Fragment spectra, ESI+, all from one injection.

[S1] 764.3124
[191.0699, 999] [C11H11O3+]
[151.0386, 572] [C8H7O3+]
[387.1431, 459] [C21H23O7+]
[137.0595, 454] [C8H9O2+]
[163.0752, 366] [C10H11O2+]
[263.0908, 162] [C14H15O5+]
[517.1845, 153]
[355.1181, 141] [C20H19O6+]
[181.0497, 138] [C9H9O4+]
[131.0493, 125] [C9H7O+]
[179.0705, 122] [C10H11O3+]
[205.0866, 115] [C12H13O3+]
[175.0759, 89] [C11H11O2+]
[209.0812, 86] [C11H13O4+]
[167.0697, 72] [C9H11O3+]
[235.0960, 67] [C13H15O4+]
[265.1075, 66] [C14H17O5+]
[327.1204, 65]
[151.0757, 60] [C9H11O2+]
[233.0790, 59]
[193.0870, 56]
[217.0864, 55] [C13H13O3+]
[203.0707, 54] [C12H11O3+]
[549.2095, 51]
[369.1344, 48] [C21H21O6+]
[189.0899, 48]
[177.0546, 42] [C10H9O3+]
[351.1222, 40] [C21H19O5+]
Assignment: Likely formula C37H46O16 ([M+NH4]+, ion C37H50NO16+). Likely class: Lignan glycosides. Retention time: 307 s.

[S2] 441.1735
[441.1726, 999] [C19H30NaO10+ precursor]
[397.1824, 482] [C18H30NaO8+ (loss of CO2)]
[165.0907, 88] [C10H13O2+]
[355.1740, 71]
[193.1198, 36] [C10H18NaO2+]
[289.0525, 19]
[245.0630, 17]
[175.1475, 15]
[205.1224, 15]
Assignment: Likely formula C19H30O10 ([M+Na]+, ion C19H30NaO10+). Retention time: 307 s.

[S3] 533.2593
[191.1427, 999] [C13H19O+]
[85.0288, 597] [C4H5O2+]
[145.0493, 526] [C6H9O4+]
[127.0390, 293] [C6H7O3+]
[533.2595, 290] [C25H41O12+ precursor]
[165.1272, 232] [C11H17O+]
[209.1531, 182] [C13H21O2+]
[97.0287, 153] [C5H5O2+]
[193.1583, 145] [C13H21O+]
[135.0803, 120] [C9H11O+]
[371.2052, 86] [C19H31O7+]
[69.0340, 76] [C4H5O+]
[163.0600, 58] [C6H11O5+]
[109.0285, 53] [C6H5O2+]
[175.1480, 52] [C13H19+]
[99.0443, 50] [C5H7O2+]
[91.0393, 48] [C3H7O3+]
[123.0805, 42] [C8H11O+]
[353.1954, 39]
[135.1165, 35]
[189.0756, 35]
[207.1378, 33]
[87.0445, 31]
Assignment: Ion formula C25H41O12+; adduct and structure open. Retention time: 321 s.

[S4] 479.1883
[479.1881, 999] [C22H32NaO10+ precursor]
[435.1980, 477] [C21H32NaO8+ (loss of CO2)]
[393.1871, 126] [C19H30NaO7+ (loss of C3H2O3)]
[231.1351, 93] [C13H20NaO2+]
[289.0518, 60]
[271.0425, 31] [C9H12NaO8+]
[417.1893, 29] [C21H30NaO7+ (loss of CH2O3)]
[375.1773, 24] [C19H28NaO6+]
[245.0630, 24] [C8H14NaO7+]
[213.1246, 15]
Assignment: Likely formula C22H32O10 ([M+Na]+, ion C22H32NaO10+). Retention time: 310 s.
Ranked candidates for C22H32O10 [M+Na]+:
  CC1=CC(=O)CC(C)(C)C1C=CC(C)OC1OC(COC(=O)CC(=O)O)C(O)C(O)C1O (in silico), p=0.16
  other, p=0.84

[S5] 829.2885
[829.2862, 999] [C39H50NaO18+ precursor]
[619.2143, 319] [C32H36NaO11+]
[440.1429, 290] [C22H25NaO8+•]
[203.0522, 158] [C6H12NaO6+]
[232.0693, 98]
[201.0368, 75] [C6H10NaO6+]
[441.1519, 71] [C22H26NaO8+]
[649.2228, 44]
[233.0778, 38] [C11H14NaO4+]
[145.8099, 26]
[411.1238, 25] [C26H19O5+]
[544.0149, 22]
[185.0416, 22] [C6H10NaO5+]
[293.9943, 21]
[163.1317, 19]
[60.0646, 16]
Assignment: Likely formula C39H50O18 ([M+Na]+, ion C39H50NaO18+). Likely class: Lignan glycosides. Retention time: 309 s.
Ranked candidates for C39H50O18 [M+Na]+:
  COc1cc(C(OC2OC(CO)C(O)C(O)C2O)C(CO)Oc2c(OC)cc(C3OCC4C(c5cc(OC)c(O)c(OC)c5)OCC34)cc2OC)cc(OC)c1O (in silico), p=0.12
  other, p=0.88

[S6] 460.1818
[195.1013, 999] [C11H15O3+]
[127.0389, 520] [C6H7O3+]
[85.0288, 366] [C4H5O2+]
[145.0494, 261] [C6H9O4+]
[105.0184, 229] [C3H5O4+]
[109.0286, 148] [C6H5O2+]
[163.0749, 130] [C10H11O2+]
[97.0287, 129] [C5H5O2+]
[159.0285, 127] [C6H7O5+]
[231.0489, 109] [C9H11O7+]
[108.0445, 77]
[248.0762, 74] [C9H14NO7+]
[99.0443, 61] [C5H7O2+]
[87.0080, 57] [C3H3O3+]
[69.0341, 54] [C4H5O+]
[81.0339, 42] [C5H5O+]
[154.0624, 36]
[126.0548, 36]
Assignment: Likely formula C20H26O11 ([M+NH4]+, ion C20H30NO11+). Retention time: 323 s.
Ranked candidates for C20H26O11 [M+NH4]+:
  C=CCc1cc(OC)c(OC2OC(COC(=O)CC(=O)O)C(O)C(O)C2O)c(OC)c1 (in silico), p=0.11
  other, p=0.89

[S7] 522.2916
[221.1894, 999] [C15H25O+]
[203.1791, 839] [C15H23+]
[81.0703, 788] [C6H9+]
[147.1165, 583] [C11H15+]
[95.0858, 506] [C7H11+]
[123.1169, 389] [C9H15+]
[149.1323, 384] [C11H17+]
[107.0856, 379] [C8H11+]
[109.1014, 372] [C8H13+]
[121.1012, 269] [C9H13+]
[165.1271, 269] [C11H17O+]
[119.0853, 263] [C9H11+]
[161.1322, 241] [C12H17+]
[163.1476, 231] [C12H19+]
[133.1009, 229] [C10H13+]
[153.1274, 200] [C10H17O+]
[135.1163, 199] [C10H15+]
[105.0701, 129] [C8H9+]
[69.0705, 126] [C5H9+]
[59.0499, 113] [C3H7O+]
[125.0962, 109] [C8H13O+]
[175.1479, 94] [C13H19+]
[139.1114, 90] [C9H15O+]
[93.0703, 88] [C7H9+]
[111.1171, 87] [C8H15+]
[83.0860, 76] [C6H11+]
[239.2000, 65] [C15H27O2+]
[151.1116, 60] [C10H15O+]
Assignment: Ion formula C24H44NO11+; adduct and structure open. Another ion of the same compound would help confirm this. Retention time: 337 s.

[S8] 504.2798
[211.1689, 999] [C13H23O2+]
[193.1584, 294] [C13H21O+]
[135.1167, 225] [C10H15+]
[175.1478, 150] [C13H19+]
[109.1014, 137] [C8H13+]
[119.0855, 82] [C9H11+]
[133.1014, 35]
Assignment: Likely formula C24H38O10 ([M+NH4]+, ion C24H42NO10+). Likely class: Fatty Acyls. Retention time: 312 s.

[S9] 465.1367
[465.1361, 999] [C20H26NaO11+ precursor]
[421.1461, 663] [C19H26NaO9+ (loss of CO2)]
[217.0832, 168] [C11H14NaO3+]
[379.1354, 126] [C17H24NaO8+ (loss of C3H2O3)]
[216.0755, 74] [C11H13NaO3+•]
[303.0500, 59]
[227.0513, 48]
[271.0411, 28]
[337.0877, 25]
[337.1217, 21]
Assignment: Likely formula C20H26O11 ([M+Na]+, ion C20H26NaO11+). Retention time: 323 s.
Ranked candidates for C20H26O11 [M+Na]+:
  CC=Cc1cc(OC)c(OC2OC(COC(=O)CC(=O)O)C(O)C(O)C2O)c(OC)c1 (in silico), p=0.18
  other, p=0.82

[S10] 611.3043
[289.0523, 999] [C9H14NaO9+]
[611.3011, 713] [C29H48NaO12+ precursor]
[345.2393, 453] [C20H34NaO3+]
[567.3102, 173]
[593.2903, 118]
[549.3016, 82] [C28H46NaO9+ (loss of CH2O3)]
[245.0614, 63]
[277.1781, 61] [C15H26NaO3+]
[522.1573, 56]
[347.2519, 51]
[81.9938, 48]
[172.9996, 48]
[53.9558, 38]
Assignment: Likely formula C29H48O12 ([M+Na]+, ion C29H48NaO12+). Likely class: Prenol lipids. Retention time: 345 s.

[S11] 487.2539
[221.1897, 999] [C15H25O+]
[135.1168, 682] [C10H15+]
[127.0389, 423] [C6H7O3+]
[203.1792, 406] [C15H23+]
[149.1325, 347] [C11H17+]
[153.1270, 345] [C10H17O+]
[109.1014, 304] [C8H13+]
[85.0289, 294] [C4H5O2+]
[95.0858, 220] [C7H11+]
[123.1167, 209] [C9H15+]
[107.0858, 198] [C8H11+]
[125.1325, 188] [C9H17+]
[133.1012, 180] [C10H13+]
[81.0702, 172] [C6H9+]
[83.0860, 158] [C6H11+]
[119.0858, 157] [C9H11+]
[93.0701, 150] [C7H9+]
[205.1940, 148]
[159.0284, 143] [C6H7O5+]
[69.0705, 139] [C5H9+]
[109.0288, 138] [C6H5O2+]
[121.1013, 129] [C9H13+]
[105.0185, 125] [C3H5O4+]
[147.1166, 119] [C11H15+]
[145.0493, 117] [C6H9O4+]
[137.1322, 114] [C10H17+]
[231.0497, 108] [C9H11O7+]
[69.0341, 96] [C4H5O+]
Assignment: Ion formula C24H39O10+; adduct and structure open. Retention time: 331 s.

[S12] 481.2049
[481.2036, 999] [C22H34NaO10+ precursor]
[437.2146, 352] [C21H34NaO8+ (loss of CO2)]
[377.1927, 132] [C19H30NaO6+]
[137.0595, 57] [C8H9O2+]
[395.2034, 50] [C19H32NaO7+ (loss of C3H2O3)]
[271.0421, 23] [C9H12NaO8+]
[233.1519, 23] [C13H22NaO2+]
[289.0511, 23]
[151.0749, 20] [C9H11O2+]
[119.9691, 18]
[383.9677, 17]
[77.9605, 15]
Assignment: Likely formula C22H34O10 ([M+Na]+, ion C22H34NaO10+). Retention time: 315 s.
Ranked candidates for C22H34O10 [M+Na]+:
  CC1=CC(=O)CC(C)(C)C1CCC(C)OC1OC(COC(=O)CC(=O)O)C(O)C(O)C1O, p=0.16
  other, p=0.84

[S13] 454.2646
[85.0288, 999] [C4H5O2+]
[129.0545, 500] [C6H9O3+]
[71.0497, 341] [C4H7O+]
[69.0704, 183] [C5H9+]
[111.1170, 151] [C8H15+]
[145.0491, 144] [C6H9O4+]
[111.0443, 133] [C6H7O2+]
[127.0390, 129] [C6H7O3+]
[83.0496, 81] [C5H7O+]
[255.0861, 50]
[97.0287, 46] [C5H5O2+]
[57.0342, 41] [C3H5O+]
[147.0650, 37]
[163.0596, 34]
[101.0596, 33]
Assignment: Likely formula C20H36O10 ([M+NH4]+, ion C20H40NO10+). Likely class: Fatty Acyls. Retention time: 320 s.
Ranked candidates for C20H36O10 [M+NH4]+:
  C=CC(CCCCC)OC1OC(COC2OC(C)C(O)C(O)C2O)C(O)C(O)C1O, p=0.10
  other, p=0.90

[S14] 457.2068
[191.1426, 999] [C13H19O+]
[209.1532, 906] [C13H21O2+]
[151.1115, 399] [C10H15O+]
[163.1479, 153] [C12H19+]
[173.1322, 141] [C13H17+]
[149.1322, 135] [C11H17+]
[125.0961, 116] [C8H13O+]
[109.1013, 115] [C8H13+]
[121.1011, 105] [C9H13+]
[107.0857, 97] [C8H11+]
[95.0858, 96] [C7H11+]
[135.0803, 95] [C9H11O+]
[133.1011, 79] [C10H13+]
[147.1164, 66] [C11H15+]
[85.0289, 66] [C4H5O2+]
[139.1119, 62] [C9H15O+]
[149.0961, 58] [C10H13O+]
[165.0908, 57] [C10H13O2+]
[127.0388, 52] [C6H7O3+]
[83.0495, 49] [C5H7O+]
[145.0491, 48] [C6H9O4+]
[99.0806, 48] [C6H11O+]
[97.0288, 42] [C5H5O2+]
[137.0962, 39]
[135.1170, 30]
[153.0906, 30]
Assignment: Ion formula C22H33O10+; adduct and structure open. Retention time: 308 s.

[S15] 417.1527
[167.0700, 999] [C9H11O3+]
[181.0492, 602] [C9H9O4+]
[191.0699, 473] [C11H11O3+]
[417.1560, 443] [C22H25O8+ precursor]
[387.1428, 215] [C21H23O7+ (loss of CH2O)]
[233.0804, 192] [C13H13O4+]
[173.0595, 162] [C11H9O2+]
[373.1824, 141]
[235.0959, 94] [C13H15O4+]
[205.0856, 61] [C12H13O3+]
[131.0488, 33]
[385.1269, 30]
Assignment: Ion formula C22H25O8+; adduct and structure open. Likely class: Furanoid lignans. Retention time: 303 s.

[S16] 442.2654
[145.0494, 999] [C6H9O4+]
[85.0288, 938] [C4H5O2+]
[97.0287, 623] [C5H5O2+]
[163.0598, 556] [C6H11O5+]
[73.0290, 513] [C3H5O2+]
[115.0390, 506] [C5H7O3+]
[127.0390, 477] [C6H7O3+]
[69.0342, 158] [C4H5O+]
[133.0494, 130] [C5H9O4+]
[57.0342, 129] [C3H5O+]
[398.1863, 118]
[61.0291, 72] [C2H5O2+]
[109.0287, 60] [C6H5O2+]
[241.0704, 59] [C11H13O6+]
[259.0809, 57]
[223.0601, 54] [C11H11O5+]
[91.0393, 50] [C3H7O3+]
[150.0758, 33] [C5H12NO4+]
Assignment: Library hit: 2-octoxy-6-[[(2S,3R,4S,5R)-3,4,5-trihydroxyoxan-2-yl]oxymethyl]oxane-3,4,5-triol; C19H36O10; [M+NH4]+; C(OC1OCC(O)C(O)C1O)C1OC(OCCCCCCCC)C(O)C(O)C1O. Isomers are not excluded. Class: Lipids and lipid-like molecules / Fatty Acyls. Retention time: 318 s.

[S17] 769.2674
[769.2671, 999] [C37H46NaO16+ precursor]
[203.0521, 219] [C6H12NaO6+]
[410.1325, 153] [C21H23NaO7+•]
[185.0428, 51] [C6H10NaO5+]
[201.0365, 49] [C6H10NaO6+]
[381.1148, 45] [C16H22NaO9+]
[559.1942, 31] [C30H32NaO9+]
[81.8742, 27]
[413.9254, 26]
[271.0425, 25] [C9H12NaO8+]
[67.0433, 23]
[126.0287, 22]
[305.9474, 22]
Assignment: Likely formula C37H46O16 ([M+Na]+, ion C37H46NaO16+). Likely class: Lignan glycosides. Retention time: 307 s.

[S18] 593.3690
[271.2050, 999] [C19H27O+]
[253.1944, 256] [C19H25+]
[289.2157, 253] [C19H29O2+]
[451.2667, 108]
[147.1167, 43] [C11H15+]
[85.0652, 41] [C5H9O+]
[159.1164, 37]
[85.0288, 34]
Assignment: Likely formula C33H52O9 ([M+H]+, ion C33H53O9+). Likely class: Steroids and steroid derivatives. Retention time: 347 s.

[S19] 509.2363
[509.2357, 999] [C24H38NaO10+ precursor]
[289.0522, 672] [C9H14NaO9+]
[491.2229, 516]
[287.0371, 380] [C9H12NaO9+]
[465.2461, 339] [C23H38NaO8+ (loss of CO2)]
[447.2322, 202]
[337.2241, 144]
[337.1848, 115] [C15H29O8+]
[261.1827, 71] [C15H26NaO2+]
[427.4847, 68]
[228.0489, 60]
[438.1628, 58]
[235.2459, 56]
[191.0462, 56]
Assignment: Likely formula C24H38O10 ([M+Na]+, ion C24H38NaO10+). Retention time: 366 s.

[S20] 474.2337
[191.1426, 999] [C13H19O+]
[133.1011, 731] [C10H13+]
[173.1321, 277] [C13H17+]
[121.1012, 230] [C9H13+]
[149.1324, 168] [C11H17+]
[97.0650, 161] [C6H9O+]
[135.0808, 154] [C9H11O+]
[71.0500, 133] [C4H7O+]
[147.1170, 130] [C11H15+]
[107.0860, 82] [C8H11+]
[337.1232, 77]
[85.0655, 75] [C5H9O+]
[337.0876, 61]
[95.0860, 57] [C7H11+]
[105.0185, 49] [C3H5O4+]
[93.0702, 39]
[205.1939, 39]
[209.1541, 39]
[111.0807, 36]
[347.9782, 35]
[160.9519, 34]
[275.7667, 31]
Assignment: Likely formula C22H32O10 ([M+NH4]+, ion C22H36NO10+). Retention time: 342 s.

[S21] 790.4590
[271.2050, 999] [C19H27O+]
[289.2157, 753] [C19H29O2+]
[413.3045, 575] [C27H41O3+]
[253.1948, 346] [C19H25+]
[395.2925, 291]
[451.2681, 246] [C25H39O7+]
[431.3147, 209] [C27H43O4+]
[85.0287, 186] [C4H5O2+]
[433.2572, 171] [C25H37O6+]
[273.2216, 138] [C19H29O+]
[145.0491, 127] [C6H9O4+]
[613.3209, 103] [C31H49O12+]
[255.2105, 102] [C19H27+]
[593.3654, 93]
[755.4156, 80]
[299.2369, 79] [C21H31O+]
[127.0390, 78] [C6H7O3+]
[85.0651, 71] [C5H9O+]
[163.0601, 66] [C6H11O5+]
[377.2823, 60]
[97.0288, 43] [C5H5O2+]
Assignment: Likely formula C39H64O15 ([M+NH4]+, ion C39H68NO15+). Likely class: Steroids and steroid derivatives. Retention time: 347 s.

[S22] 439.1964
[133.1010, 999] [C10H13+]
[191.1427, 821] [C13H19O+]
[137.0960, 477] [C9H13O+]
[173.1323, 107] [C13H17+]
[149.1322, 101] [C11H17+]
[107.0856, 86] [C8H11+]
[121.1012, 54] [C9H13+]
[127.0391, 51] [C6H7O3+]
[149.0959, 44] [C10H13O+]
[109.1015, 42] [C8H13+]
[135.0803, 38]
[163.1479, 37]
Assignment: Ion formula C22H31O9+; adduct and structure open. Retention time: 311 s.

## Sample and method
Source: Thunbergia mysorensis
Mass spectrometer: Orbitrap Fusion
Run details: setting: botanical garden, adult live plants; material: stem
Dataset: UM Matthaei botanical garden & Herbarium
